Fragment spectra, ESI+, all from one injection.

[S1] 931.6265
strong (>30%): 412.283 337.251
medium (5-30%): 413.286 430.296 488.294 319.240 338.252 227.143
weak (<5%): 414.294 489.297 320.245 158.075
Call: Composition C52H87N2O12+; not identified further. Observed at 2.9 min.
Possible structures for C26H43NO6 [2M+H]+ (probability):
glycocholic acid, CC(CCC(=O)NCC(=O)O)C1CCC2C3C(O)CC4CC(O)CCC4(C)C3CC(O)C12C 0.30
something else 0.70
Annotated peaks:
227.143 = C16H19O+
412.283 = C26H38NO3+
430.296 = C26H40NO4+
488.294 = C35H38NO+

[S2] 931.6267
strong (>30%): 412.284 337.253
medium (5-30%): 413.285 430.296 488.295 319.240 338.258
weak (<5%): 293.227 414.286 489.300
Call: Composition C52H87N2O12+; not identified further. Observed at 3.0 min.
Possible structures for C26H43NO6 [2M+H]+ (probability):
glycocholic acid, CC(CCC(=O)NCC(=O)O)C1CCC2C3C(O)CC4CC(O)CCC4(C)C3CC(O)C12C 0.30
something else 0.70
Annotated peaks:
293.227 = C22H29+
337.253 = C24H33O+
412.284 = C26H38NO3+
430.296 = C26H40NO4+
488.295 = C35H38NO+

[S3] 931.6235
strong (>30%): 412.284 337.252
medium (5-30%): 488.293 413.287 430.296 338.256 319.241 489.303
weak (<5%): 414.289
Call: Composition C52H87N2O12+; not identified further. Observed at 3.0 min.
Possible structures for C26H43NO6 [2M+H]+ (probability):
glycocholic acid, CC(CCC(=O)NCC(=O)O)C1CCC2C3C(O)CC4CC(O)CCC4(C)C3CC(O)C12C 0.30
something else 0.70
Annotated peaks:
319.241 = C24H31+
412.284 = C26H38NO3+
430.296 = C26H40NO4+
488.293 = C35H38NO+

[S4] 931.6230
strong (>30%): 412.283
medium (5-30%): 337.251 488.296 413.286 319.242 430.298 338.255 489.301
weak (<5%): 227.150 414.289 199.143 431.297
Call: Composition C52H87N2O12+; not identified further. Observed at 3.1 min.
Possible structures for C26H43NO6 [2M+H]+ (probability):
glycocholic acid, CC(CCC(=O)NCC(=O)O)C1CCC2C3C(O)CC4CC(O)CCC4(C)C3CC(O)C12C 0.30
something else 0.70
Annotated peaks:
319.242 = C24H31+
412.283 = C26H38NO3+

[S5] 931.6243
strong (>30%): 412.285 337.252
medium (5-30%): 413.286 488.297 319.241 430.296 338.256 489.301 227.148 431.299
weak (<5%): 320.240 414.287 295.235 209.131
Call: Composition C52H87N2O12+; not identified further. Observed at 3.1 min.
Possible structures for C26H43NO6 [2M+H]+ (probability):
glycocholic acid, CC(CCC(=O)NCC(=O)O)C1CCC2C3C(O)CC4CC(O)CCC4(C)C3CC(O)C12C 0.30
something else 0.70
Annotated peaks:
320.240 = C23H30N+
337.252 = C24H33O+
412.285 = C26H38NO3+
430.296 = C26H40NO4+

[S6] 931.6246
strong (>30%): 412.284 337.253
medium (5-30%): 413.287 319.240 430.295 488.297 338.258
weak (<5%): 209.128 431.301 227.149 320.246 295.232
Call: Composition C52H87N2O12+; not identified further. Observed at 3.3 min.
Possible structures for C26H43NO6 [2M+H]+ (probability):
glycocholic acid, CC(CCC(=O)NCC(=O)O)C1CCC2C3C(O)CC4CC(O)CCC4(C)C3CC(O)C12C 0.30
something else 0.70
Annotated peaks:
209.128 = C11H17N2O2+
337.253 = C24H33O+
412.284 = C26H38NO3+
430.295 = C26H40NO4+
431.301 = C23H43O7+

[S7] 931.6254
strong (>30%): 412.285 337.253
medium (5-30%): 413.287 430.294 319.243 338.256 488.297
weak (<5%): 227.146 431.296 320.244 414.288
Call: Composition C52H87N2O12+; not identified further. Observed at 3.3 min.
Possible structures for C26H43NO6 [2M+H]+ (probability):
glycocholic acid, CC(CCC(=O)NCC(=O)O)C1CCC2C3C(O)CC4CC(O)CCC4(C)C3CC(O)C12C 0.30
something else 0.70
Annotated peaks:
319.243 = C24H31+
337.253 = C24H33O+
412.285 = C26H38NO3+
430.294 = C26H40NO4+

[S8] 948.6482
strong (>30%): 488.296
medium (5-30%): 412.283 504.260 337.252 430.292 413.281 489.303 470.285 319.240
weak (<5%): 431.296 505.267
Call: Composition C52H90N3O12+; not identified further. This ion alone may not settle the call. Observed at 3.3 min.
Annotated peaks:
337.252 = C24H33O+

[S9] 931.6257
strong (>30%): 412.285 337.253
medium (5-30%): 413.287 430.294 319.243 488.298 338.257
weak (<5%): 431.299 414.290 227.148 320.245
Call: Composition C52H87N2O12+; not identified further. Observed at 3.4 min.
Possible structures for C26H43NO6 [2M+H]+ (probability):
glycocholic acid, CC(CCC(=O)NCC(=O)O)C1CCC2C3C(O)CC4CC(O)CCC4(C)C3CC(O)C12C 0.30
something else 0.70
Annotated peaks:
319.243 = C24H31+
337.253 = C24H33O+
412.285 = C26H38NO3+
430.294 = C26H40NO4+

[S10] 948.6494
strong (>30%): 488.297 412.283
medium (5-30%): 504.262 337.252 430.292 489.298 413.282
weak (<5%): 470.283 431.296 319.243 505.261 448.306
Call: Composition C52H90N3O12+; not identified further. This ion alone may not settle the call. Observed at 3.4 min.
Annotated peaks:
319.243 = C24H31+

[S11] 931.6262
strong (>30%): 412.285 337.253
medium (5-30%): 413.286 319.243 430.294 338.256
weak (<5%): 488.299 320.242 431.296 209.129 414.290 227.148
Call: Composition C52H87N2O12+; not identified further. Observed at 3.4 min.
Possible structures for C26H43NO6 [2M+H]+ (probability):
glycocholic acid, CC(CCC(=O)NCC(=O)O)C1CCC2C3C(O)CC4CC(O)CCC4(C)C3CC(O)C12C 0.30
something else 0.70
Annotated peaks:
319.243 = C24H31+
337.253 = C24H33O+
412.285 = C26H38NO3+
430.294 = C26H40NO4+

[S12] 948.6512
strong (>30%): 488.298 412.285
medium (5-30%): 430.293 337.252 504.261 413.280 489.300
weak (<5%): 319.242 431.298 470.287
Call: Composition C52H90N3O12+; not identified further. This ion alone may not settle the call. Observed at 3.4 min.
Annotated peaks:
319.242 = C24H31+

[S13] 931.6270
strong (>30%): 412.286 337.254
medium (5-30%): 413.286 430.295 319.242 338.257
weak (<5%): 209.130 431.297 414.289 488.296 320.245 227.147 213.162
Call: Composition C52H87N2O12+; not identified further. Observed at 3.5 min.
Possible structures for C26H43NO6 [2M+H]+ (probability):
glycocholic acid, CC(CCC(=O)NCC(=O)O)C1CCC2C3C(O)CC4CC(O)CCC4(C)C3CC(O)C12C 0.30
something else 0.70
Annotated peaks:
209.130 = C11H17N2O2+
319.242 = C24H31+
337.254 = C24H33O+
412.286 = C26H38NO3+
430.295 = C26H40NO4+

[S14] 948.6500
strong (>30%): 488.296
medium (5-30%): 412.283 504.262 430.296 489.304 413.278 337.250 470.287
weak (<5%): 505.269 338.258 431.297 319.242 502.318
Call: Composition C52H90N3O12+; not identified further. This ion alone may not settle the call. Observed at 3.5 min.
Annotated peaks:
430.296 = C26H40NO4+

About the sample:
Organism: Pseudoalteromonas
Instrument: micrOTOF-Q II
Collection: INDICASAT Panama
Data set: Large Pseudoalteromonas v1
MassIVE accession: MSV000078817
